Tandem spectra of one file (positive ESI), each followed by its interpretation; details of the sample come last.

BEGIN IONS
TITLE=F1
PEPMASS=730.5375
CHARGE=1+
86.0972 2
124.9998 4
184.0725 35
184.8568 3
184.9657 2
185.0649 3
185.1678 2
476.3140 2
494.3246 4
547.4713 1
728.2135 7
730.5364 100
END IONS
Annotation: phosphatidylcholine; PC 32:2; C40H76NO8P; [M+H]+. RT = 339 s.
Peak assignments: 86.0972: C5H12N+; 124.9998: C2H6O4P+; 184.0725: C5H15NO4P+; 476.3140: C24H47NO6P+; 494.3246: C24H49NO7P+; 730.5364: C40H77NO8P+ (precursor)

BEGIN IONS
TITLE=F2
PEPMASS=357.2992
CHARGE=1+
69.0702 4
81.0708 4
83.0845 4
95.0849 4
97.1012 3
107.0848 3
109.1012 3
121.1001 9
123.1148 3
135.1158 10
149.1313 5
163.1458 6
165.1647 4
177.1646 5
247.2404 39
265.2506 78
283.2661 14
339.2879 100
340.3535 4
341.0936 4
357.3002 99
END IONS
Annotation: MG 18:1, C21H40O4, [M+H]+ (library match). Compound class: monoacylglycerol. RT = 172 s.
Peak assignments: 83.0845: C6H11+; 95.0849: C7H11+; 97.1012: C7H13+; 107.0848: C8H11+; 109.1012: C8H13+; 121.1001: C9H13+; 135.1158: C10H15+; 149.1313: C11H17+; 177.1646: C13H21+; 247.2404: C18H31+; 265.2506: C18H33O+ (C3H8O3 lost); 339.2879: C21H39O3+ (H2O lost); 357.3002: C21H41O4+ (precursor)

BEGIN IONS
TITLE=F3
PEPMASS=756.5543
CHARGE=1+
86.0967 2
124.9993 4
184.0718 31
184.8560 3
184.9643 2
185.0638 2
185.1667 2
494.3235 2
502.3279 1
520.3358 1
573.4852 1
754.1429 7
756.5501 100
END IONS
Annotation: phosphatidylcholine; PC 34:3; C42H78NO8P; [M+H]+. RT = 352 s.
Peak assignments: 86.0967: C5H12N+; 124.9993: C2H6O4P+; 184.0718: C9H12O4+•; 494.3235: C24H49NO7P+; 756.5501: C42H79NO8P+ (precursor)

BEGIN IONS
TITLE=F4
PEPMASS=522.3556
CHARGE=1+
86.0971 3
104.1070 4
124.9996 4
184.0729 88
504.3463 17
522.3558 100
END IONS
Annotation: LPC 18:1, C26H52NO7P, [M+H]+; lysophosphatidylcholine by its class-specific fragments. RT = 107 s.
Peak assignments: 104.1070: C5H14NO+; 124.9996: C2H6O4P+; 184.0729: C5H15NO4P+; 504.3463: C26H51NO6P+ (H2O lost); 522.3558: C26H53NO7P+ (precursor)

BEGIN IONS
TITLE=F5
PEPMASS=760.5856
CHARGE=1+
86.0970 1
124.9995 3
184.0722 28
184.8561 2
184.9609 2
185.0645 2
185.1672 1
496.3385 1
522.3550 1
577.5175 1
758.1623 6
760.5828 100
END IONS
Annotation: [M+H]+ of PC 34:1, C42H82NO8P (rule-based lipid annotation). RT = 415 s.
Peak assignments: 86.0970: C5H12N+; 124.9995: C2H6O4P+; 184.0722: C5H15NO4P+; 496.3385: C24H51NO7P+; 760.5828: C42H83NO8P+ (precursor)

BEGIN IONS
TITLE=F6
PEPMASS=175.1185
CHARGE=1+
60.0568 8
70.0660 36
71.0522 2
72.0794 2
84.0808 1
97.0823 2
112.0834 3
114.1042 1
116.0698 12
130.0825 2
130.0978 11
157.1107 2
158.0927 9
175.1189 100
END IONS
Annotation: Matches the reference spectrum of Arginine. Formula C6H14N4O2, ion [M+H]+, structure C(=N)(N)NCCCC(N)C(=O)O. (Carboxylic acids and derivatives). RT = 49 s.
Peak assignments: 116.0698: C5H10NO2+ (*CCCC(N)C(=O)O); 130.0978: C5H12N3O+ (CH3NO lost); 158.0927: C6H12N3O2+ (NH3 lost); 175.1189: C6H15N4O2+ (precursor)

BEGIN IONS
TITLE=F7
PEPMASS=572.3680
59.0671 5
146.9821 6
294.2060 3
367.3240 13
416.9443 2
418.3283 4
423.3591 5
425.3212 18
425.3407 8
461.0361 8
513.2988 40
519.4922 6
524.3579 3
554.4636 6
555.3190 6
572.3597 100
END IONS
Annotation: No annotation. RT = 152 s

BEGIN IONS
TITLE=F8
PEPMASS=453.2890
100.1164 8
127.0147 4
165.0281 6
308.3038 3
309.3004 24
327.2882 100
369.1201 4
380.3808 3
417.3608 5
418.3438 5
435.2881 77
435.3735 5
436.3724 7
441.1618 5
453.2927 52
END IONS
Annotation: Unassigned. RT = 195 s

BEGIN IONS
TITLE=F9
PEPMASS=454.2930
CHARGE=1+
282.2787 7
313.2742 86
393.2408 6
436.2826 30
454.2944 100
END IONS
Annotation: Level 3: LPE 16:0 | C21H44NO7P | [M+H]+. Branching and the place of the chain on the backbone are not determined. RT = 103 s.
Peak assignments: 282.2787: C18H36NO+; 313.2742: C19H37O3+; 393.2408: C19H38O6P+ (C2H7NO lost); 436.2826: C21H43NO6P+ (H2O lost); 454.2944: C21H45NO7P+ (precursor)

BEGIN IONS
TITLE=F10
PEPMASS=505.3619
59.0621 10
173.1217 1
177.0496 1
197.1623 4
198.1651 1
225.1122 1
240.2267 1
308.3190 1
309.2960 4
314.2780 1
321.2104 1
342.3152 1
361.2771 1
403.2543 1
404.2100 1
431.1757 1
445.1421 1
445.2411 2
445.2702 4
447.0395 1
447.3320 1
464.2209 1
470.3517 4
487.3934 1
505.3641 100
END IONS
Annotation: No annotation. RT = 142 s

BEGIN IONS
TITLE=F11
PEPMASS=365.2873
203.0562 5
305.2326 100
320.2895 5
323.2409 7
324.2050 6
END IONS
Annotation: Unassigned. RT = 146 s

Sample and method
Source: Aedes albopictus
Study design: Aedes albopictus were reared under short-day (diapause-inducing) or long-day (diapause-averting) photoperiod. Eggs were snap-frozen 11 days after oviposition. The study compares metabolomic and lipidomic profiles of diapausing and non-diapausing eggs.
Sample: material: eggs; time: 11 days post-oviposition; treatment: short day photoperiod (8h light:16h dark), diapause; method: QTOF positive mode
Data set: Metabolomics Workbench ST000722 - GNPS - Metabolomics of Diapause in Aedes albopictus
Accession: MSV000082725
